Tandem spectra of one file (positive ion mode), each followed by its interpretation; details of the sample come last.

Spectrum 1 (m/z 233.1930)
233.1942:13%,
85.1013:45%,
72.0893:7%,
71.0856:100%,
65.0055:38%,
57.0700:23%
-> Likely formula C13H28OS ([M+H]+, ion C13H29OS+). Confidence 0.95. Observed at 25.9 min.
Annotated peaks: 57.0700 C4H9+ loss of C9H20OS; 65.0055 CH5OS+ loss of C12H24; 71.0856 C5H11+ loss of C8H18OS; 85.1013 C6H13+ loss of C7H16OS; 233.1942 precursor
Chance of each structure for C13H28OS [M+H]+: 1-methylsulfinyldodecane, CCCCCCCCCCCCS(C)=O, p=47%; other, p=53%

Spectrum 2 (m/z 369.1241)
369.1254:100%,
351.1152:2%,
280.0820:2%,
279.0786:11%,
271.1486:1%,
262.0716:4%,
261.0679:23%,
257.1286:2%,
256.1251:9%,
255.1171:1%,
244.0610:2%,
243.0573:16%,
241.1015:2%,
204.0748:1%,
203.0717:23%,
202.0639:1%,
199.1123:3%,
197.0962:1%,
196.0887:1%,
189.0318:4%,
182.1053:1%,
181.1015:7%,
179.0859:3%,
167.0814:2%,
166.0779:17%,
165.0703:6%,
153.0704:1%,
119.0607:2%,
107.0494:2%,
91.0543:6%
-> Likely formula C21H21O4P ([M+H]+, ion C21H22O4P+). Likely class: Organic phosphoric acids and derivatives. Confidence 0.99. Observed at 27.0 min.
Annotated peaks: 91.0543 C7H7+; 107.0494 C7H7O+; 153.0704 C12H9+; 165.0703 C13H9+; 166.0779 C13H10+•; 179.0859 C14H11+ loss of C7H11O4P; 181.1015 C14H13+ loss of C7H9O4P; 189.0318 C7H10O4P+ loss of C14H12; 197.0962 C14H13O+ loss of C7H9O3P; 199.1123 C14H15O+ loss of C7H7O3P; 241.1015 C19H13+ loss of C2H9O4P; 255.1171 C20H15+ loss of CH7O4P; 256.1251 C20H16+•; 261.0679 C14H14O3P+ loss of C7H8O; 271.1486 C21H19+ loss of H3PO4; 279.0786 C14H16O4P+ loss of C7H6; 351.1152 C21H20O3P+ loss of H2O; 369.1254 precursor
Chance of each structure for C21H21O4P [M+H]+: Tris(4-methylphenyl) phosphate, Cc1ccc(OP(=O)(Oc2ccc(C)cc2)Oc2ccc(C)cc2)cc1, p=16%; Tri-o-tolyl phosphate, Cc1ccccc1OP(=O)(Oc1ccccc1C)Oc1ccccc1C, p=15%; Tri-m-Tolyl Phosphate, Cc1cccc(OP(=O)(Oc2cccc(C)c2)Oc2cccc(C)c2)c1, p=12%; other, p=57%

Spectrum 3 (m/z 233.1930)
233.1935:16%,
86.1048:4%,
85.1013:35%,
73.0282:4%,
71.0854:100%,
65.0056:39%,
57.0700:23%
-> Likely formula C13H28OS ([M+H]+, ion C13H29OS+). Confidence 0.95. Observed at 25.9 min.
Annotated peaks: 57.0700 C4H9+ loss of C9H20OS; 65.0056 CH5OS+ loss of C12H24; 71.0854 C5H11+ loss of C8H18OS; 85.1013 C6H13+ loss of C7H16OS; 233.1935 precursor
Chance of each structure for C13H28OS [M+H]+: 1-methylsulfinyldodecane, CCCCCCCCCCCCS(C)=O, p=47%; other, p=53%

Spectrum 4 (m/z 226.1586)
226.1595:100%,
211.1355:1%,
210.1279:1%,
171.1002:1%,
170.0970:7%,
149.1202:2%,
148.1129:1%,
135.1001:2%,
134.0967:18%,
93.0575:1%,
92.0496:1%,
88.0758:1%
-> The ion is C16H20N+. Confidence 1.00. Observed at 26.4 min.
Annotated peaks: 92.0496 C6H6N+ loss of C10H14; 134.0967 C9H12N+ loss of C7H8; 148.1129 C10H14N+ loss of C6H6; 149.1202 C10H15N+•; 170.0970 C12H12N+ loss of C4H8; 210.1279 C15H16N+ loss of CH4; 226.1595 precursor

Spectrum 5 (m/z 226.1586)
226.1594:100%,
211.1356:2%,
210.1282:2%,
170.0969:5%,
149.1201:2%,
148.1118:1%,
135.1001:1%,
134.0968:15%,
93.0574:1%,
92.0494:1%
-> The ion is C16H20N+. Confidence 1.00. Observed at 26.4 min.
Annotated peaks: 92.0494 C6H6N+ loss of C10H14; 134.0968 C9H12N+ loss of C7H8; 148.1118 C10H14N+ loss of C6H6; 149.1201 C10H15N+•; 170.0969 C12H12N+ loss of C4H8; 210.1282 C15H16N+ loss of CH4; 211.1356 C15H17N+•; 226.1594 precursor

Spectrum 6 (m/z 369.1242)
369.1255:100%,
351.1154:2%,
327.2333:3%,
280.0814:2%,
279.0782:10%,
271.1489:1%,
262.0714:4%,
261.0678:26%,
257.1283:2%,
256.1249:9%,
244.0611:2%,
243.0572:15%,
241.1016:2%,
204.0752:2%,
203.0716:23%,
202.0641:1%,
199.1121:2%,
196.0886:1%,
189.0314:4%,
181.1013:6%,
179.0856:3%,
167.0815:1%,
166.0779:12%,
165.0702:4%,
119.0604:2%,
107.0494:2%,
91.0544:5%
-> Likely formula C21H21O4P ([M+H]+, ion C21H22O4P+). Confidence 0.99. Observed at 26.9 min.
Annotated peaks: 91.0544 C7H7+; 107.0494 C7H7O+; 165.0702 C13H9+; 166.0779 C13H10+•; 179.0856 C14H11+ loss of C7H11O4P; 181.1013 C14H13+ loss of C7H9O4P; 189.0314 C7H10O4P+ loss of C14H12; 199.1121 C14H15O+ loss of C7H7O3P; 241.1016 C19H13+ loss of C2H9O4P; 256.1249 C20H16+•; 261.0678 C14H14O3P+ loss of C7H8O; 271.1489 C21H19+ loss of H3PO4; 279.0782 C14H16O4P+ loss of C7H6; 351.1154 C21H20O3P+ loss of H2O; 369.1255 precursor
Chance of each structure for C21H21O4P [M+H]+: Tris(4-methylphenyl) phosphate, Cc1ccc(OP(=O)(Oc2ccc(C)cc2)Oc2ccc(C)cc2)cc1, p=16%; Tri-o-tolyl phosphate, Cc1ccccc1OP(=O)(Oc1ccccc1C)Oc1ccccc1C, p=15%; Tri-m-Tolyl Phosphate, Cc1cccc(OP(=O)(Oc2cccc(C)c2)Oc2cccc(C)c2)c1, p=12%; other, p=57%

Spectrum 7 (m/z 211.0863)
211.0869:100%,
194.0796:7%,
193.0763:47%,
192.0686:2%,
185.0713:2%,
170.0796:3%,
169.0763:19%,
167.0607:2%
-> 1-acetyl beta carboline, C13H10N2O, [M+H]+, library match (level 2). SMILES CC(=O)c1nccc2c1[nH]c1ccccc12. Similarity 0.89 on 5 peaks. Observed at 26.8 min.
Annotated peaks: 167.0607 C11H7N2+ loss of C2H4O; 169.0763 C11H9N2+ loss of C2H2O; 185.0713 C11H9N2O+ loss of C2H2; 193.0763 C13H9N2+ loss of H2O; 211.0869 precursor

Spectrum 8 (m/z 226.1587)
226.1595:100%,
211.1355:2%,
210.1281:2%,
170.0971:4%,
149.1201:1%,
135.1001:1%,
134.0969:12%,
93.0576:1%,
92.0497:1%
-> The ion is C16H20N+. Confidence 1.00. Observed at 26.3 min.
Annotated peaks: 92.0497 C6H6N+ loss of C10H14; 134.0969 C9H12N+ loss of C7H8; 170.0971 C12H12N+ loss of C4H8; 210.1281 C15H16N+ loss of CH4; 211.1355 C15H17N+•; 226.1595 precursor

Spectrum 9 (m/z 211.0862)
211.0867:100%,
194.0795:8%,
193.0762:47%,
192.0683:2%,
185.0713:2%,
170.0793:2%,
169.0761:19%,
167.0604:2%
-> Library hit: 1-acetyl beta carboline; C13H10N2O; [M+H]+; CC(=O)c1nccc2c1[nH]c1ccccc12. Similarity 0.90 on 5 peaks. Observed at 26.9 min.
Annotated peaks: 167.0604 C11H7N2+ loss of C2H4O; 169.0761 C11H9N2+ loss of C2H2O; 185.0713 C11H9N2O+ loss of C2H2; 193.0762 C13H9N2+ loss of H2O; 211.0867 precursor

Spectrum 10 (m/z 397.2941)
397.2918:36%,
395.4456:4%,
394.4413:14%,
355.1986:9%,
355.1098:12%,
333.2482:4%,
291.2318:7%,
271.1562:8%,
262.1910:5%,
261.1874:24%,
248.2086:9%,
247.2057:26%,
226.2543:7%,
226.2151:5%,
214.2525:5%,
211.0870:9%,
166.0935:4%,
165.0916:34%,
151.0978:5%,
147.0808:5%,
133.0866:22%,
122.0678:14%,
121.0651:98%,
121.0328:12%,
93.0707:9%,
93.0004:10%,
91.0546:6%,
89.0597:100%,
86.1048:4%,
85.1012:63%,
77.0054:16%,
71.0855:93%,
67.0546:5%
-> Likely formula C23H40O5 ([M+H]+, ion C23H41O5+). Confidence 0.96. Observed at 26.0 min.
Annotated peaks: 67.0546 C5H7+; 71.0855 C5H11+; 85.1012 C6H13+; 91.0546 C7H7+; 93.0707 C7H9+; 121.0651 C8H9O+; 147.0808 C10H11O+; 165.0916 C10H13O2+; 247.2057 C17H27O+ loss of C6H14O4; 291.2318 C19H31O2+ loss of C4H10O3; 397.2918 precursor
Chance of each structure for C23H40O5 [M+H]+: nonoxynol 4, CCCCCCCCCc1ccc(OCCOCCOCCOCCO)cc1, p=49%; CCCCCCC(C)(C)c1ccc(OCCOCCOCCOCCO)cc1, p=5%; other, p=46%

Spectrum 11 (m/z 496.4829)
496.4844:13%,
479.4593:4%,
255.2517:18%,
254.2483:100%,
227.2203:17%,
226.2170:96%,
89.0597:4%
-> Likely formula C30H61N3O2 ([M+H]+, ion C30H62N3O2+). Confidence 0.99. Observed at 26.3 min.
Annotated peaks: 226.2170 C14H28NO+; 254.2483 C16H32NO+; 479.4593 C30H59N2O2+ loss of NH3; 496.4844 precursor
Chance of each structure for C30H61N3O2 [M+H]+: CCCCCCCCCCCCCC(=O)NCCNCCNC(=O)CCCCCCCCCCC (in silico), p=22%; other, p=78%

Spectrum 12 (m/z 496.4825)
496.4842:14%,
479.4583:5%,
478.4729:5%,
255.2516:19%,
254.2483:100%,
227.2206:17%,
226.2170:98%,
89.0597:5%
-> Likely formula C30H61N3O2 ([M+H]+, ion C30H62N3O2+). Confidence 0.99. Observed at 26.3 min.
Annotated peaks: 226.2170 C14H28NO+; 254.2483 C16H32NO+; 478.4729 C30H60N3O+ loss of H2O; 479.4583 C30H59N2O2+ loss of NH3; 496.4842 precursor
Chance of each structure for C30H61N3O2 [M+H]+: CCCCCCCCCCCCCC(=O)NCCNCCNC(=O)CCCCCCCCCCC (in silico), p=22%; other, p=78%

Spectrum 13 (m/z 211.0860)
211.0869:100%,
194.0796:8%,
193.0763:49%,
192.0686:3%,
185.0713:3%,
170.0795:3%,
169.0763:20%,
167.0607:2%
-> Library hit: 1-acetyl beta carboline; C13H10N2O; [M+H]+; CC(=O)c1nccc2c1[nH]c1ccccc12. A positional isomer or stereoisomer could give the same spectrum. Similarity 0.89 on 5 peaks. Observed at 26.9 min.
Annotated peaks: 167.0607 C11H7N2+ loss of C2H4O; 169.0763 C11H9N2+ loss of C2H2O; 185.0713 C11H9N2O+ loss of C2H2; 193.0763 C13H9N2+ loss of H2O; 211.0869 precursor

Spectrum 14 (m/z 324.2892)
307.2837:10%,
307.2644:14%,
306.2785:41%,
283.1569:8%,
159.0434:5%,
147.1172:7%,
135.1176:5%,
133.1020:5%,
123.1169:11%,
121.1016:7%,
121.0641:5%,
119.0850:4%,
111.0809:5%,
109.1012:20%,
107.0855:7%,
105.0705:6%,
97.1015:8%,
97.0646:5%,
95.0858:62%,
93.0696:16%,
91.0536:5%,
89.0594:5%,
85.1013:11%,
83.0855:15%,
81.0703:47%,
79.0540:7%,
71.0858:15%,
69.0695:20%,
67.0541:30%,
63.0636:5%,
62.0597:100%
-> N-acylethanolamine; NAE 18:2; C20H37NO2; [M+H]+. Double-bond position and branching are not determined. Observed at 26.3 min.
Annotated peaks: 62.0597 C2H8NO+; 67.0541 C5H7+; 69.0695 C5H9+; 71.0858 C5H11+; 79.0540 C6H7+; 81.0703 C6H9+; 83.0855 C6H11+; 85.1013 C6H13+; 91.0536 C7H7+; 93.0696 C7H9+; 95.0858 C7H11+; 97.0646 C6H9O+; 97.1015 C7H13+; 105.0705 C8H9+; 107.0855 C8H11+; 109.1012 C8H13+; 111.0809 C7H11O+; 119.0850 C9H11+; 121.0641 C8H9O+; 121.1016 C9H13+; 123.1169 C9H15+; 133.1020 C10H13+ loss of C10H25NO2; 135.1176 C10H15+ loss of C10H23NO2; 147.1172 C11H15+ loss of C9H23NO2; 306.2785 C20H36NO+ loss of H2O; 307.2644 C20H35O2+ loss of NH3

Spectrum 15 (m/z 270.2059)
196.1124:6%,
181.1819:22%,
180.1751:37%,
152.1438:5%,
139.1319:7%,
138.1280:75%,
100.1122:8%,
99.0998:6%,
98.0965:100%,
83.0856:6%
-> Likely formula C15H27NO3 ([M+H]+, ion C15H28NO3+). Confidence 0.77. Observed at 27.4 min.
Annotated peaks: 83.0856 C6H11+ loss of C9H17NO3; 98.0965 C6H12N+ loss of C9H16O3; 100.1122 C6H14N+ loss of C9H14O3; 138.1280 C9H16N+ loss of C6H12O3; 152.1438 C10H18N+ loss of C5H10O3; 180.1751 C12H22N+ loss of C3H6O3

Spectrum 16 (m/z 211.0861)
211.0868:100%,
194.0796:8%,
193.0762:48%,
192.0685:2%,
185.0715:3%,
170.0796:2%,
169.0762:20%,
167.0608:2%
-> 1-acetyl beta carboline, C13H10N2O, [M+H]+, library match (level 2). SMILES CC(=O)c1nccc2c1[nH]c1ccccc12. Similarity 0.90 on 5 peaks. Observed at 26.9 min.
Annotated peaks: 167.0608 C11H7N2+ loss of C2H4O; 169.0762 C11H9N2+ loss of C2H2O; 185.0715 C11H9N2O+ loss of C2H2; 193.0762 C13H9N2+ loss of H2O; 211.0868 precursor

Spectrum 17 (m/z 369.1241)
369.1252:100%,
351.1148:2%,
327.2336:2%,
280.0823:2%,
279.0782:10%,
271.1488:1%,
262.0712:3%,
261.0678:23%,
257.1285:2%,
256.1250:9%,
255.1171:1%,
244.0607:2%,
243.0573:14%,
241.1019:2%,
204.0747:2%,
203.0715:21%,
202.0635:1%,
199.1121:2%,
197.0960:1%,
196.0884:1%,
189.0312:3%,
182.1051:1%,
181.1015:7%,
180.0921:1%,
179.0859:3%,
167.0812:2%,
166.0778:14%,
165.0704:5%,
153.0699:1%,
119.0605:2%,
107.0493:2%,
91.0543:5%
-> Likely formula C21H21O4P ([M+H]+, ion C21H22O4P+). Likely class: Organic phosphoric acids and derivatives. Confidence 0.99. Observed at 26.9 min.
Annotated peaks: 91.0543 C7H7+; 107.0493 C7H7O+; 153.0699 C12H9+; 165.0704 C13H9+; 166.0778 C13H10+•; 179.0859 C14H11+ loss of C7H11O4P; 181.1015 C14H13+ loss of C7H9O4P; 189.0312 C7H10O4P+ loss of C14H12; 197.0960 C14H13O+ loss of C7H9O3P; 199.1121 C14H15O+ loss of C7H7O3P; 241.1019 C19H13+ loss of C2H9O4P; 255.1171 C20H15+ loss of CH7O4P; 256.1250 C20H16+•; 261.0678 C14H14O3P+ loss of C7H8O; 271.1488 C21H19+ loss of H3PO4; 279.0782 C14H16O4P+ loss of C7H6; 351.1148 C21H20O3P+ loss of H2O; 369.1252 precursor
Chance of each structure for C21H21O4P [M+H]+: Tris(4-methylphenyl) phosphate, Cc1ccc(OP(=O)(Oc2ccc(C)cc2)Oc2ccc(C)cc2)cc1, p=16%; Tri-o-tolyl phosphate, Cc1ccccc1OP(=O)(Oc1ccccc1C)Oc1ccccc1C, p=15%; Tri-m-Tolyl Phosphate, Cc1cccc(OP(=O)(Oc2cccc(C)c2)Oc2cccc(C)c2)c1, p=12%; other, p=57%

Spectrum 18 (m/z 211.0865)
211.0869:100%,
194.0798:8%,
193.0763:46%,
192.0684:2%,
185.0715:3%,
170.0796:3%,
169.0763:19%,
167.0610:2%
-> Likely formula C13H10N2O ([M+H]+, ion C13H11N2O+). Confidence 0.97. Observed at 26.8 min.
Annotated peaks: 167.0610 C11H7N2+ loss of C2H4O; 169.0763 C11H9N2+ loss of C2H2O; 185.0715 C11H9N2O+ loss of C2H2; 193.0763 C13H9N2+ loss of H2O; 211.0869 precursor
Chance of each structure for C13H10N2O [M+H]+: 1-acetyl beta carboline, CC(=O)c1nccc2c1[nH]c1ccccc12, p=30%; 1-(3H-benzo[e]benzimidazol-2-yl)ethanone, CC(=O)c1nc2c(ccc3ccccc32)[nH]1, p=5%; other, p=65%

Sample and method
Species: Pseudomonas fluorescens
Instrument: maXis
Preparation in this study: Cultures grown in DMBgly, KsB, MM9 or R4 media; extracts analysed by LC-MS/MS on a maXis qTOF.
This injection: medium: DMBgly; strain: Pf0-1 LK194 Gac+
Title: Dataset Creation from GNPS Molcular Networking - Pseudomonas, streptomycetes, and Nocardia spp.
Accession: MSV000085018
